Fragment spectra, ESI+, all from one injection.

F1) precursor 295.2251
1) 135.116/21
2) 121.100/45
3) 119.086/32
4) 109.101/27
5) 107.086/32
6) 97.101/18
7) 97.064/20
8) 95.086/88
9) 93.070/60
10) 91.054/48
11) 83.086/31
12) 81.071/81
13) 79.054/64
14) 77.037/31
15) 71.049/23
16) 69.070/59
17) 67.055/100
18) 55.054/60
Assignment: The ion is C18H31O3+. Confidence 1.00. Eluted at 643 s.
Peaks:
- 55.054 C4H7+
- 67.055 C5H7+
- 69.070 C5H9+
- 71.049 C4H7O+
- 79.054 C6H7+
- 81.071 C6H9+
- 83.086 C6H11+
- 91.054 C7H7+
- 93.070 C7H9+
- 95.086 C7H11+
- 97.064 C6H9O+
- 97.101 C7H13+
- 107.086 C8H11+
- 109.101 C8H13+
- 119.086 C9H11+

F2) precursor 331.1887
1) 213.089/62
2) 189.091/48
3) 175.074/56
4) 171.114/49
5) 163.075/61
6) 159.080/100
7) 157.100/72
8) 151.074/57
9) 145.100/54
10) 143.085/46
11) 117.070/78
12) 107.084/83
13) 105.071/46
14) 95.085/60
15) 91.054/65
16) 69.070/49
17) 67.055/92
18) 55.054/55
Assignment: The ion is C20H27O4+. Confidence 0.99. Eluted at 625 s.
Peaks:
- 55.054 C4H7+
- 67.055 C5H7+
- 69.070 C5H9+
- 91.054 C7H7+
- 95.085 C7H11+
- 105.071 C8H9+
- 117.070 C9H9+
- 143.085 C11H11+
- 159.080 C11H11O+
- 163.075 C10H11O2+
- 189.091 C12H13O2+

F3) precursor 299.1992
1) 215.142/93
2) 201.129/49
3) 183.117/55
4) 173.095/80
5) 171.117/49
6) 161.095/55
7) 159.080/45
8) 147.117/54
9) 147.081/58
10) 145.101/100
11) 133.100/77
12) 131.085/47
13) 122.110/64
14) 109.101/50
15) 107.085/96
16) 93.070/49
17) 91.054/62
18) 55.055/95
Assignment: The ion is C20H27O2+. Confidence 1.00. Eluted at 637 s.
Peaks:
- 55.055 C4H7+
- 91.054 C7H7+
- 93.070 C7H9+
- 107.085 C8H11+
- 109.101 C8H13+
- 131.085 C10H11+
- 133.100 C10H13+
- 145.101 C11H13+
- 147.081 C10H11O+
- 147.117 C11H15+
- 159.080 C11H11O+
- 171.117 C13H15+
- 173.095 C12H13O+
- 183.117 C14H15+

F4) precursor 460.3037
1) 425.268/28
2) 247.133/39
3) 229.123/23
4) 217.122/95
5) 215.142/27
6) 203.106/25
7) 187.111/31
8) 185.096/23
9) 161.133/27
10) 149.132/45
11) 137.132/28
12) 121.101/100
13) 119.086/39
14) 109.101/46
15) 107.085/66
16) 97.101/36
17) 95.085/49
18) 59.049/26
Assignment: The ion is C27H42NO5+. Confidence 0.99. Eluted at 626 s.
Peaks:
- 59.049 C3H7O+
- 95.085 C7H11+
- 97.101 C7H13+
- 107.085 C8H11+
- 109.101 C8H13+
- 119.086 C9H11+
- 137.132 C10H17+
- 149.132 C11H17+
- 161.133 C12H17+
- 185.096 C13H13O+
- 187.111 C13H15O+
- 203.106 C13H15O2+
- 215.142 C15H19O+
- 217.122 C14H17O2+
- 229.123 C15H17O2+
- 247.133 C15H19O3+
- 425.268 C27H37O4+ loss of H2O + NH3

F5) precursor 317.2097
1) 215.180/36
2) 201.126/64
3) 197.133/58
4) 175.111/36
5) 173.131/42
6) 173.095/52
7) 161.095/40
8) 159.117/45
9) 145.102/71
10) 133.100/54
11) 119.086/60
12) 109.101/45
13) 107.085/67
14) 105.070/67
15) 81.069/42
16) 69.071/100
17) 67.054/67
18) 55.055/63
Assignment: Likely formula C20H28O3 ([M+H]+, ion C20H29O3+). Confidence 0.83. Eluted at 641 s.
Candidates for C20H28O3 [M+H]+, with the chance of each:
- CC(C)c1ccc2c(c1)C(O)CC1C(C)(C(=O)O)CCCC21C 0.15
- none of these 0.85
Peaks:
- 55.055 C4H7+
- 67.054 C5H7+
- 69.071 C5H9+
- 81.069 C6H9+
- 105.070 C8H9+
- 107.085 C8H11+
- 109.101 C8H13+
- 119.086 C9H11+
- 133.100 C10H13+
- 145.102 C11H13+
- 159.117 C12H15+
- 173.095 C12H13O+
- 175.111 C12H15O+
- 197.133 C15H17+
- 215.180 C16H23+

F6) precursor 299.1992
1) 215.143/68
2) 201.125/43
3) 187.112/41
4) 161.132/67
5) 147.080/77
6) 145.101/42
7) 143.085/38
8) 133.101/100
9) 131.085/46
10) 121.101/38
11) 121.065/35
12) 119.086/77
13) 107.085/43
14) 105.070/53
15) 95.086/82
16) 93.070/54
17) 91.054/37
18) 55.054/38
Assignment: The ion is C20H27O2+. Confidence 1.00. Eluted at 644 s.
Peaks:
- 55.054 C4H7+
- 91.054 C7H7+
- 93.070 C7H9+
- 95.086 C7H11+
- 105.070 C8H9+
- 107.085 C8H11+
- 119.086 C9H11+
- 121.065 C8H9O+
- 131.085 C10H11+
- 133.101 C10H13+
- 143.085 C11H11+
- 145.101 C11H13+
- 147.080 C10H11O+
- 161.132 C12H17+
- 187.112 C13H15O+
- 215.143 C15H19O+ loss of C5H8O

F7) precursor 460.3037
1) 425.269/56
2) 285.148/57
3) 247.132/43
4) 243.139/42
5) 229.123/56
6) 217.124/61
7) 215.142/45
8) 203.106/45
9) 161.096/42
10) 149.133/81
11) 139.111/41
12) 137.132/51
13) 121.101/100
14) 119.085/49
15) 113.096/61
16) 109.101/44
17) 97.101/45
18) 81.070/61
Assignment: The ion is C27H42NO5+. Confidence 0.99. Eluted at 632 s.
Peaks:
- 81.070 C6H9+
- 97.101 C7H13+
- 109.101 C8H13+
- 113.096 C7H13O+
- 119.085 C9H11+
- 137.132 C10H17+
- 139.111 C9H15O+
- 149.133 C11H17+
- 161.096 C11H13O+
- 203.106 C13H15O2+
- 229.123 C15H17O2+
- 243.139 C16H19O2+
- 247.132 C15H19O3+
- 285.148 C18H21O3+
- 425.269 C27H37O4+ loss of H2O + NH3

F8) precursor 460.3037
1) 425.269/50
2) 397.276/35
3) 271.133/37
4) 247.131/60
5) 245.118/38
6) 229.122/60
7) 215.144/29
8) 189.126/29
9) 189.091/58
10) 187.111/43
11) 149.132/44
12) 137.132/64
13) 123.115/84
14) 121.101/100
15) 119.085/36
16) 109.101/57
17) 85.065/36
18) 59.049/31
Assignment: Likely formula C27H38O5 ([M+NH4]+, ion C27H42NO5+). Confidence 0.94. Eluted at 634 s.
Peaks:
- 59.049 C3H7O+
- 85.065 C5H9O+
- 109.101 C8H13+
- 119.085 C9H11+
- 137.132 C10H17+
- 149.132 C11H17+
- 189.091 C12H13O2+
- 229.122 C15H17O2+
- 245.118 C15H17O3+
- 271.133 C17H19O3+
- 397.276 C26H37O3+ loss of CH5NO2
- 425.269 C27H37O4+ loss of H2O + NH3

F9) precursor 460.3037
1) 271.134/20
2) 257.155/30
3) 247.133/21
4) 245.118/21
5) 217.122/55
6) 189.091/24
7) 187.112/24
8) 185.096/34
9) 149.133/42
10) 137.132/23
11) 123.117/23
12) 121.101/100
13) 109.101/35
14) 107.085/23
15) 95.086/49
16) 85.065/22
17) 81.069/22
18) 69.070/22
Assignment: Likely formula C27H38O5 ([M+NH4]+, ion C27H42NO5+). Confidence 0.95. Eluted at 630 s.
Peaks:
- 69.070 C5H9+
- 81.069 C6H9+
- 85.065 C5H9O+
- 95.086 C7H11+
- 107.085 C8H11+
- 109.101 C8H13+
- 123.117 C9H15+
- 137.132 C10H17+
- 149.133 C11H17+
- 185.096 C13H13O+
- 187.112 C13H15O+
- 189.091 C12H13O2+
- 217.122 C14H17O2+
- 245.118 C15H17O3+
- 247.133 C15H19O3+
- 257.155 C17H21O2+
- 271.134 C17H19O3+

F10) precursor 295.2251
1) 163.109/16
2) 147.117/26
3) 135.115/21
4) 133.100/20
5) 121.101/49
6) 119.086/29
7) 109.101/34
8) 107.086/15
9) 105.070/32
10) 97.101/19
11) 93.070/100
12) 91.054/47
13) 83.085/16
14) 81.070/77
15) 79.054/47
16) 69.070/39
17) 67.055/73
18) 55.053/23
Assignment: Likely formula C18H30O3 ([M+H]+, ion C18H31O3+). Confidence 0.71. Eluted at 642 s.
Peaks:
- 55.053 C4H7+
- 67.055 C5H7+
- 69.070 C5H9+
- 79.054 C6H7+
- 81.070 C6H9+
- 83.085 C6H11+
- 91.054 C7H7+
- 93.070 C7H9+
- 97.101 C7H13+
- 105.070 C8H9+
- 107.086 C8H11+
- 109.101 C8H13+
- 119.086 C9H11+
- 147.117 C11H15+

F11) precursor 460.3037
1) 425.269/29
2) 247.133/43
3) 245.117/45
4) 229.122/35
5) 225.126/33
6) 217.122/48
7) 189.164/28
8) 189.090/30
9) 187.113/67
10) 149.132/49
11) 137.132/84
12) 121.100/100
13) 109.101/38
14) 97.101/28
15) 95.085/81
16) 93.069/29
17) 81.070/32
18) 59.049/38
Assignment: Likely formula C27H38O5 ([M+NH4]+, ion C27H42NO5+). Confidence 0.94. Eluted at 632 s.
Peaks:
- 59.049 C3H7O+
- 81.070 C6H9+
- 93.069 C7H9+
- 95.085 C7H11+
- 97.101 C7H13+
- 109.101 C8H13+
- 137.132 C10H17+
- 149.132 C11H17+
- 187.113 C13H15O+
- 189.164 C14H21+
- 217.122 C14H17O2+
- 229.122 C15H17O2+
- 245.117 C15H17O3+
- 247.133 C15H19O3+
- 425.269 C27H37O4+ loss of H2O + NH3

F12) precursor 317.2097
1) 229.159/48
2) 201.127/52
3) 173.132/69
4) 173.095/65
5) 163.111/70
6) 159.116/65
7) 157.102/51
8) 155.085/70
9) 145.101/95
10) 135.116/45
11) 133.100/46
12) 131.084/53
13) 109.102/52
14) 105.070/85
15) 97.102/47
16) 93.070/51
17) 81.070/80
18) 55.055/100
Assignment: Likely formula C20H28O3 ([M+H]+, ion C20H29O3+). Confidence 0.83. Eluted at 643 s.
Candidates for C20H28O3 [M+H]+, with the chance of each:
- CC(C)c1ccc2c(c1)C(O)CC1C(C)(C(=O)O)CCCC21C 0.11
- hydroxyretinoate, CC(C=CC1=C(C)C(O)CCC1(C)C)=CC=CC(C)=CC(=O)O 0.07
- none of these 0.82
Peaks:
- 55.055 C4H7+
- 81.070 C6H9+
- 93.070 C7H9+
- 97.102 C7H13+
- 105.070 C8H9+
- 109.102 C8H13+
- 133.100 C10H13+
- 145.101 C11H13+
- 155.085 C12H11+
- 157.102 C12H13+
- 159.116 C12H15+
- 173.095 C12H13O+
- 173.132 C13H17+
- 201.127 C14H17O+
- 229.159 C16H21O+ loss of C4H8O2

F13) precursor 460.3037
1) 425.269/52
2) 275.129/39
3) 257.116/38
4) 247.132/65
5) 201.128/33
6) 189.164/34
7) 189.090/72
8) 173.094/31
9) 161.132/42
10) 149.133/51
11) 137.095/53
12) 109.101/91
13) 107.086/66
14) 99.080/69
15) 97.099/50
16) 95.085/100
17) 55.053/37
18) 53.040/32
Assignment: The ion is C27H42NO5+. Confidence 0.90. Eluted at 637 s.
Peaks:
- 55.053 C4H7+
- 95.085 C7H11+
- 99.080 C6H11O+
- 107.086 C8H11+
- 109.101 C8H13+
- 149.133 C11H17+
- 161.132 C12H17+
- 189.164 C14H21+
- 201.128 C14H17O+
- 247.132 C15H19O3+
- 257.116 C16H17O3+
- 275.129 C16H19O4+
- 425.269 C27H37O4+ loss of H2O + NH3

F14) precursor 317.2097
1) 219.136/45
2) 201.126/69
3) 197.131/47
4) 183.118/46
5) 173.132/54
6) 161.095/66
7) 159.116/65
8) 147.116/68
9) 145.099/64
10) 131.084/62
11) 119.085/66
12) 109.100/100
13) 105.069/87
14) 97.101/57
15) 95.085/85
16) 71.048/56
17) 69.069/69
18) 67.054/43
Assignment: The ion is C20H29O3+. Confidence 1.00. Eluted at 634 s.
Peaks:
- 67.054 C5H7+
- 69.069 C5H9+
- 95.085 C7H11+
- 97.101 C7H13+
- 105.069 C8H9+
- 109.100 C8H13+
- 147.116 C11H15+
- 159.116 C12H15+
- 173.132 C13H17+

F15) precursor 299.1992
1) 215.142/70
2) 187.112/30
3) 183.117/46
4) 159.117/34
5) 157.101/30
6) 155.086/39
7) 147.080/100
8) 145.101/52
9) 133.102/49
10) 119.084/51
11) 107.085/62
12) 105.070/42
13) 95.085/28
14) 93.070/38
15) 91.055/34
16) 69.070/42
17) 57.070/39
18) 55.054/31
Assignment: The ion is C20H27O2+. Confidence 1.00. Eluted at 643 s.
Peaks:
- 55.054 C4H7+
- 57.070 C4H9+
- 69.070 C5H9+
- 91.055 C7H7+
- 93.070 C7H9+
- 95.085 C7H11+
- 105.070 C8H9+
- 107.085 C8H11+
- 133.102 C10H13+
- 145.101 C11H13+
- 147.080 C10H11O+
- 155.086 C12H11+
- 157.101 C12H13+
- 159.117 C12H15+
- 183.117 C14H15+
- 187.112 C13H15O+

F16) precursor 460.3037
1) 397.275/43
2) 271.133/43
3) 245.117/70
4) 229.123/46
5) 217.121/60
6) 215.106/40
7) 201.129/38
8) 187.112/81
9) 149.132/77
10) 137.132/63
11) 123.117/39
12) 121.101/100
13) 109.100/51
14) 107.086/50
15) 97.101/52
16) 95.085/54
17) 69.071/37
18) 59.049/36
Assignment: Likely formula C27H38O5 ([M+NH4]+, ion C27H42NO5+). Confidence 0.94. Eluted at 635 s.
Peaks:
- 59.049 C3H7O+
- 69.071 C5H9+
- 95.085 C7H11+
- 97.101 C7H13+
- 107.086 C8H11+
- 123.117 C9H15+
- 137.132 C10H17+
- 149.132 C11H17+
- 187.112 C13H15O+
- 229.123 C15H17O2+
- 245.117 C15H17O3+
- 271.133 C17H19O3+
- 397.275 C26H37O3+ loss of CH5NO2

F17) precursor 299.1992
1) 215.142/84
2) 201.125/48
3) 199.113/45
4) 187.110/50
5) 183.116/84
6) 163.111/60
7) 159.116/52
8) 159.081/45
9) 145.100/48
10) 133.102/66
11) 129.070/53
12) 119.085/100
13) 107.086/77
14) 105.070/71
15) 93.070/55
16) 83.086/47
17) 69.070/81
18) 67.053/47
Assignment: The ion is C20H27O2+. Confidence 1.00. Eluted at 633 s.
Candidates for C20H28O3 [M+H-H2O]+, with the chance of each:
- 5,6-epoxyretinoate, CC(C=CC12OC1(C)CCCC2(C)C)=CC=CC(C)=CC(=O)O 0.06
- hydroxyretinoate, CC(C=CC1=C(C)C(O)CCC1(C)C)=CC=CC(C)=CC(=O)O 0.04
- none of these 0.90
Peaks:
- 69.070 C5H9+
- 83.086 C6H11+
- 93.070 C7H9+
- 105.070 C8H9+
- 107.086 C8H11+
- 119.085 C9H11+
- 129.070 C10H9+
- 133.102 C10H13+
- 159.081 C11H11O+
- 163.111 C11H15O+
- 199.113 C14H15O+
- 215.142 C15H19O+ loss of C5H8O

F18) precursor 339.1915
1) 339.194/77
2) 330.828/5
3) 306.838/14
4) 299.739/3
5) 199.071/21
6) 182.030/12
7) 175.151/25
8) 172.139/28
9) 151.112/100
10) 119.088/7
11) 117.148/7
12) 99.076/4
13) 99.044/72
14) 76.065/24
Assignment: The ion is C20H28NaO3+. This ion alone may not settle the call. Confidence 0.96. Eluted at 641 s.
Peaks:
- 99.044 C5H7O2+
- 151.112 C10H15O+
- 339.194 precursor

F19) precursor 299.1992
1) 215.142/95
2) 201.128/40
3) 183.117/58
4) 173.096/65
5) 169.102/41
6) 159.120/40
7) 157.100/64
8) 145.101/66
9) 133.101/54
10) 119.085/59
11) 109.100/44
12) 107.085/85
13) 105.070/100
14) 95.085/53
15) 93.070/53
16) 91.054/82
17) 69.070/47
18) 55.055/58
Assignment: The ion is C20H27O2+. Confidence 1.00. Eluted at 641 s.
Peaks:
- 55.055 C4H7+
- 69.070 C5H9+
- 91.054 C7H7+
- 93.070 C7H9+
- 95.085 C7H11+
- 105.070 C8H9+
- 107.085 C8H11+
- 119.085 C9H11+
- 133.101 C10H13+
- 145.101 C11H13+
- 169.102 C13H13+
- 173.096 C12H13O+
- 183.117 C14H15+
- 201.128 C14H17O+ loss of C6H10O
- 215.142 C15H19O+ loss of C5H8O

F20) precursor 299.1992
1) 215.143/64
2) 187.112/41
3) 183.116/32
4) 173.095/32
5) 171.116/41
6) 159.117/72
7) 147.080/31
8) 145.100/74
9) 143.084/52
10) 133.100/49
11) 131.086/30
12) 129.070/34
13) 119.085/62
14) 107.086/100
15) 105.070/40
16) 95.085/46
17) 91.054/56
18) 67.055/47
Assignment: The ion is C20H27O2+. Confidence 1.00. Eluted at 642 s.
Peaks:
- 67.055 C5H7+
- 91.054 C7H7+
- 95.085 C7H11+
- 105.070 C8H9+
- 107.086 C8H11+
- 119.085 C9H11+
- 129.070 C10H9+
- 131.086 C10H11+
- 145.100 C11H13+
- 147.080 C10H11O+
- 159.117 C12H15+
- 171.116 C13H15+
- 183.116 C14H15+
- 187.112 C13H15O+
- 215.143 C15H19O+ loss of C5H8O

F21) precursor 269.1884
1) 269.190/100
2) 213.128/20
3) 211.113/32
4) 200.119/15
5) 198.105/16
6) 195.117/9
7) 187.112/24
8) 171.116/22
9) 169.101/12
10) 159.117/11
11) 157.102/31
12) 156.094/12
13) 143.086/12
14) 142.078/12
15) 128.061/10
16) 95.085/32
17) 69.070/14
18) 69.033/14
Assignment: The ion is C19H25O+. Confidence 0.97. Eluted at 630 s.
Peaks:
- 69.033 C4H5O+
- 69.070 C5H9+
- 95.085 C7H11+
- 128.061 C10H8+•
- 142.078 C11H10+•
- 143.086 C11H11+
- 156.094 C12H12+•
- 157.102 C12H13+
- 159.117 C12H15+
- 169.101 C13H13+
- 171.116 C13H15+ loss of C6H10O
- 187.112 C13H15O+ loss of C6H10
- 195.117 C15H15+ loss of C4H10O
- 200.119 C14H16O+•
- 211.113 C15H15O+ loss of C4H10
- 213.128 C15H17O+ loss of C4H8
- 269.190 precursor

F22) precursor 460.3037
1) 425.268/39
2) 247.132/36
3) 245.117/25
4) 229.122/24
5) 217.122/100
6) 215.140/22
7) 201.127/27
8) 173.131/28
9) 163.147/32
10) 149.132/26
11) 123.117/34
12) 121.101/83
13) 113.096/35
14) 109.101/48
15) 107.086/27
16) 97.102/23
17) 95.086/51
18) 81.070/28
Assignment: Likely formula C27H38O5 ([M+NH4]+, ion C27H42NO5+). Confidence 0.94. Eluted at 627 s.
Peaks:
- 81.070 C6H9+
- 95.086 C7H11+
- 97.102 C7H13+
- 107.086 C8H11+
- 109.101 C8H13+
- 113.096 C7H13O+
- 123.117 C9H15+
- 149.132 C11H17+
- 163.147 C12H19+
- 201.127 C14H17O+
- 217.122 C14H17O2+
- 229.122 C15H17O2+
- 245.117 C15H17O3+
- 247.132 C15H19O3+
- 425.268 C27H37O4+ loss of H2O + NH3

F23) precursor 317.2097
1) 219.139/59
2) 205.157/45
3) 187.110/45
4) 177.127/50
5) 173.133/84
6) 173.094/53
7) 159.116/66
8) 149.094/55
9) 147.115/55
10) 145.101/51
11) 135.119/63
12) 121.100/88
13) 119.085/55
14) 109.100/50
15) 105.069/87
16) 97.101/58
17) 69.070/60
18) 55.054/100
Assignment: The ion is C20H29O3+. Confidence 1.00. Eluted at 633 s.
Peaks:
- 55.054 C4H7+
- 69.070 C5H9+
- 97.101 C7H13+
- 105.069 C8H9+
- 109.100 C8H13+
- 119.085 C9H11+
- 145.101 C11H13+
- 173.133 C13H17+
- 177.127 C12H17O+
- 219.139 C14H19O2+ loss of C6H10O

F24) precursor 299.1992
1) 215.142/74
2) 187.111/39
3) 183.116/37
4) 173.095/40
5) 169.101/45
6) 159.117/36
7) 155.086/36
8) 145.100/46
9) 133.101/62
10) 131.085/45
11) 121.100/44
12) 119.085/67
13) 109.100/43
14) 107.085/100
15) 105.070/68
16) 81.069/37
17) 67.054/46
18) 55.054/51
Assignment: The ion is C20H27O2+. Confidence 1.00. Eluted at 638 s.
Peaks:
- 55.054 C4H7+
- 67.054 C5H7+
- 81.069 C6H9+
- 105.070 C8H9+
- 107.085 C8H11+
- 119.085 C9H11+
- 131.085 C10H11+
- 133.101 C10H13+
- 145.100 C11H13+
- 155.086 C12H11+
- 159.117 C12H15+
- 169.101 C13H13+
- 183.116 C14H15+
- 187.111 C13H15O+

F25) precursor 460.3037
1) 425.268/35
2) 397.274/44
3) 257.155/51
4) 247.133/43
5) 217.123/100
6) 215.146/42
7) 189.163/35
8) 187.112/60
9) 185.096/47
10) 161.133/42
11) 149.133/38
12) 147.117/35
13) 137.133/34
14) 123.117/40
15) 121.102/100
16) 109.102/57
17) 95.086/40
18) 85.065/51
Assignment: Likely formula C27H38O5 ([M+NH4]+, ion C27H42NO5+). Confidence 0.94. Eluted at 629 s.
Peaks:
- 85.065 C5H9O+
- 95.086 C7H11+
- 109.102 C8H13+
- 123.117 C9H15+
- 137.133 C10H17+
- 147.117 C11H15+
- 149.133 C11H17+
- 161.133 C12H17+
- 185.096 C13H13O+
- 187.112 C13H15O+
- 189.163 C14H21+
- 217.123 C14H17O2+
- 247.133 C15H19O3+
- 397.274 C26H37O3+ loss of CH5NO2
- 425.268 C27H37O4+ loss of H2O + NH3

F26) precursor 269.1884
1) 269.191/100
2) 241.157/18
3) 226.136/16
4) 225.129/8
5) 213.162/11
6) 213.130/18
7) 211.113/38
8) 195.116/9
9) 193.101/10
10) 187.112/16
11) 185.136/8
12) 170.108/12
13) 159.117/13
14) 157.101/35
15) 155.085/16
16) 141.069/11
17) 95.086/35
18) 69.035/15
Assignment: The ion is C19H25O+. Confidence 0.97. Eluted at 629 s.
Peaks:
- 95.086 C7H11+
- 141.069 C11H9+
- 155.085 C12H11+
- 157.101 C12H13+
- 159.117 C12H15+
- 187.112 C13H15O+ loss of C6H10
- 195.116 C15H15+ loss of C4H10O
- 211.113 C15H15O+ loss of C4H10
- 226.136 C16H18O+•
- 269.191 precursor

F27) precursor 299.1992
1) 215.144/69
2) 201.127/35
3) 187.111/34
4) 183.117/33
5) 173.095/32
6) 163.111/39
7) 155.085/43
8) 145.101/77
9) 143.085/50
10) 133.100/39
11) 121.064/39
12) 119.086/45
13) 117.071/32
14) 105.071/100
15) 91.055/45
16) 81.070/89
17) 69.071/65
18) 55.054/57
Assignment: The ion is C20H27O2+. Confidence 0.98. Eluted at 635 s.
Peaks:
- 55.054 C4H7+
- 69.071 C5H9+
- 81.070 C6H9+
- 91.055 C7H7+
- 105.071 C8H9+
- 119.086 C9H11+
- 121.064 C8H9O+
- 133.100 C10H13+
- 143.085 C11H11+
- 145.101 C11H13+
- 155.085 C12H11+
- 163.111 C11H15O+
- 173.095 C12H13O+
- 183.117 C14H15+
- 187.111 C13H15O+
- 201.127 C14H17O+ loss of C6H10O
- 215.144 C15H19O+ loss of C5H8O

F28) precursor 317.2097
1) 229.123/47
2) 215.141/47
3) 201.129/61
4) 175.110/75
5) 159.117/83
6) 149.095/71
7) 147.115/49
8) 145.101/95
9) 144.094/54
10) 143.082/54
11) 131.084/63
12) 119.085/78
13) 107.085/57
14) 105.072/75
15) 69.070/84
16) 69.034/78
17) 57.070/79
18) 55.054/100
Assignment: The ion is C20H29O3+. Confidence 1.00. Eluted at 632 s.
Peaks:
- 55.054 C4H7+
- 57.070 C4H9+
- 69.034 C4H5O+
- 69.070 C5H9+
- 107.085 C8H11+
- 119.085 C9H11+
- 144.094 C11H12+•
- 145.101 C11H13+
- 149.095 C10H13O+
- 159.117 C12H15+
- 229.123 C15H17O2+ loss of C5H12O

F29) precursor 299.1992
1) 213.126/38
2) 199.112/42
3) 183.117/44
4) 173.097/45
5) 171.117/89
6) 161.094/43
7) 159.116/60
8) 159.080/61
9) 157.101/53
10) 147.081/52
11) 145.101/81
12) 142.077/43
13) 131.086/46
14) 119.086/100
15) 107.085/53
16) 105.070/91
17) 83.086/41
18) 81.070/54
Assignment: The ion is C20H27O2+. Confidence 1.00. Eluted at 632 s.
Peaks:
- 81.070 C6H9+
- 83.086 C6H11+
- 105.070 C8H9+
- 107.085 C8H11+
- 119.086 C9H11+
- 131.086 C10H11+
- 142.077 C11H10+•
- 145.101 C11H13+
- 147.081 C10H11O+
- 157.101 C12H13+
- 159.080 C11H11O+
- 159.116 C12H15+
- 171.117 C13H15+
- 173.097 C12H13O+
- 183.117 C14H15+
- 199.112 C14H15O+

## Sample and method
Sample origin: Sandwithia guyanensis
Acquired on: 6520 Quadrupole Time-of-Flight LC/MS
Preparation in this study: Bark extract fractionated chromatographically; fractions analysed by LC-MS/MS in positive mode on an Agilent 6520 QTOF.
Run details: fraction: F5; material: bark
Study: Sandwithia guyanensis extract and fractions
Tags: Sandwithia, Euphorbiaceae
